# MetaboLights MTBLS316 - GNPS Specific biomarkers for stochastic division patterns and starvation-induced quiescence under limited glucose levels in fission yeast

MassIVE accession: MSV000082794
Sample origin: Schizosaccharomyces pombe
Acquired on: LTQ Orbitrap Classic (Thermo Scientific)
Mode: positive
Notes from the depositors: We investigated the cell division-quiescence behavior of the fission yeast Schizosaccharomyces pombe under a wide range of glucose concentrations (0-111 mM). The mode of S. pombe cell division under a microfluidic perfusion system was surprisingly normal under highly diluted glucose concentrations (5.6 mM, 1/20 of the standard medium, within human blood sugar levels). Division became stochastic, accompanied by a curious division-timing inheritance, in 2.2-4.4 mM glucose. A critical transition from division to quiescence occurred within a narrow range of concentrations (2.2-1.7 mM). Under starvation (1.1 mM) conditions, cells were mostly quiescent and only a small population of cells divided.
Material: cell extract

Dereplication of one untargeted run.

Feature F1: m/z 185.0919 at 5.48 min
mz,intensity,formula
93.883,6,
109.998,15,
112.154,7,
125.070,6,C6H9N2O+ (C2H4O2 lost)
126.826,6,
141.066,100,C6H9N2O2+ (C2H4O lost)
174.978,5,
185.092,9,C8H13N2O3+ precursor
Assignment: Ion C8H13N2O3+, likely [M+H]+ of C8H12N2O3; structure open. Estimated probability 0.91.

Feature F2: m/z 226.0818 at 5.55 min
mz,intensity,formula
67.981,5,
100.103,4,
109.998,10,C3N3O2+ (C6H12O2 lost)
110.071,12,C5H8N3+ (C4H4O4 lost)
156.076,12,C6H10N3O2+ (C3H2O2 lost)
166.050,37,C8H8NO3+ (CH4N2O lost)
180.076,100,C8H10N3O2+ (CH2O2 lost)
193.186,4,
197.039,10,
200.777,4,
Assignment: Ion C9H12N3O4+, likely [M+H]+ of C9H11N3O4; structure open. Class: Carboxylic acids and derivatives. Estimated probability 0.98.
Ranked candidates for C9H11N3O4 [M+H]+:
3-(1H-imidazol-5-yl)-2-(2-oxopropanoylamino)propanoic acid, CC(=O)C(=O)NC(Cc1cnc[nH]1)C(=O)O (in silico), p=12%
O=CCC(=O)NC(Cc1cnc[nH]1)C(=O)O (in silico), p=5%
something else, p=83%

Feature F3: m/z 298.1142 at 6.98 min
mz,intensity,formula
97.076,5,C5H9N2+
106.113,5,
109.999,14,C3N3O2+ (C8H16N2O3 lost)
150.863,5,
152.057,100,C5H6N5O+ (C6H10O4 lost)
195.250,5,
197.035,12,
230.042,4,
233.888,5,
284.194,5,
Assignment: The ion is C11H16N5O5+. Estimated probability 0.94.

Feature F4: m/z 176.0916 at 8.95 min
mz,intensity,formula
58.994,5,
77.889,5,
77.990,5,
79.902,5,
81.997,4,
98.082,5,
110.002,10,
112.075,27,C6H10NO+ (CH2O2 + H2O lost)
130.086,100,C6H12NO2+ (CH2O2 lost)
154.845,4,
Assignment: Ion C7H14NO4+, likely [M+H]+ of C7H13NO4; structure open. Class: Carboxylic acids and derivatives. Estimated probability 0.98.

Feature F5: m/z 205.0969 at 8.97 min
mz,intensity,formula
65.900,7,
102.032,6,
110.001,16,
137.013,6,
144.081,12,C10H10N+ (CH3NO2 lost)
146.060,100,C9H8NO+ (C2H5NO lost)
164.839,7,
188.103,6,
197.030,21,
202.932,7,
Assignment: Ion C11H13N2O2+, likely [M+H]+ of C11H12N2O2; structure open. Estimated probability 0.95.
Ranked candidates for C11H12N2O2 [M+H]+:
Tryptophan, NC(Cc1c[nH]c2ccccc12)C(=O)O, p=33%
something else, p=67%

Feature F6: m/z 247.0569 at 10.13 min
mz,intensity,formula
58.015,5,
59.952,4,
82.101,5,
93.025,4,
98.984,16,H4O4P+ (C6H12O4 lost)
110.002,16,
155.010,15,C3H8O5P+ (C3H8O3 lost)
173.021,100,C3H10O6P+ (C3H6O2 lost)
197.027,14,
229.800,5,
Assignment: Ion C6H16O8P+, likely [M+H]+ of C6H15O8P; structure open. Estimated probability 0.92.
Ranked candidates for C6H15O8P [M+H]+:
glycero-3-phospho-(1'-glycerol), O=P(O)(OCC(O)CO)OCC(O)CO, p=46%
bis(1,3-dihydroxypropan-2-yl) hydrogen phosphate, O=P(O)(OC(CO)CO)OC(CO)CO, p=4%
O=P(O)(OCC(O)CO)OC(CO)CO, p=4%
something else, p=46%

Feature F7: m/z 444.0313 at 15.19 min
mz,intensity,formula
110.004,19,
152.057,100,C5H6N5O+
197.031,11,
217.950,8,C4H2N3O4P2+
248.077,7,
367.232,5,
405.487,5,
Assignment: Ion C10H16N5O11P2+, likely [M+H]+ of C10H15N5O11P2; structure open. Estimated probability 0.94.
Ranked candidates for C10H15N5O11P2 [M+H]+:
Guanosine diphosphate, Nc1nc(=O)c2ncn(C3OC(COP(=O)(O)OP(=O)(O)O)C(O)C3O)c2[nH]1, p=30%
N=C1c2ncn(C3OC(COP(=O)(O)OP(=O)(O)O)C(O)C3O)c2NC2ON12, p=5%
something else, p=65%

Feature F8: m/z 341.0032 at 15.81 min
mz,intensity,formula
106.994,8,
107.011,7,
110.004,18,
114.015,6,
127.039,30,C6H7O3+
197.025,12,
207.005,58,
225.017,18,
243.027,10,C6H12O8P+ (H3PO4 lost)
304.982,100,C6H11O10P2+ (2 H2O lost)
Assignment: Ion C6H15O12P2+, likely [M+H]+ of C6H14O12P2; structure open. Class: Organooxygen compounds. Estimated probability 0.96.
Ranked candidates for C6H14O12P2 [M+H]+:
Fosfructose, O=P(O)(O)OCC1OC(O)(COP(=O)(O)O)C(O)C1O, p=37%
1,6-di-O-phosphono-fructose, O=C(COP(=O)(O)O)C(O)C(O)C(O)COP(=O)(O)O, p=14%
O=P(O)(O)OCC1OC(O)C(O)C(OP(=O)(O)O)C1O, p=9%
glucose 1,6-bisphosphate, O=CC(OP(=O)(O)O)C(O)C(O)C(O)COP(=O)(O)O, p=8%
O=P(O)(O)OCC1OC(O)(CO)C(OP(=O)(O)O)C1O, p=6%
something else, p=26%

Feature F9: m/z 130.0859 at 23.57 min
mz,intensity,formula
74.978,4,
82.104,4,
84.080,72,C5H10N+ (CH2O2 lost)
89.903,5,
110.005,13,
130.086,100,C6H12NO2+ precursor
Assignment: Ion C6H12NO2+, likely [M+H]+ of C6H11NO2; structure open. Estimated probability 0.96.
Ranked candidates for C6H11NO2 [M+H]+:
Pipecolic acid, O=C(O)C1CCCCN1, p=11%
cycloleucine, NC1(C(=O)O)CCCC1, p=3%
something else, p=86%
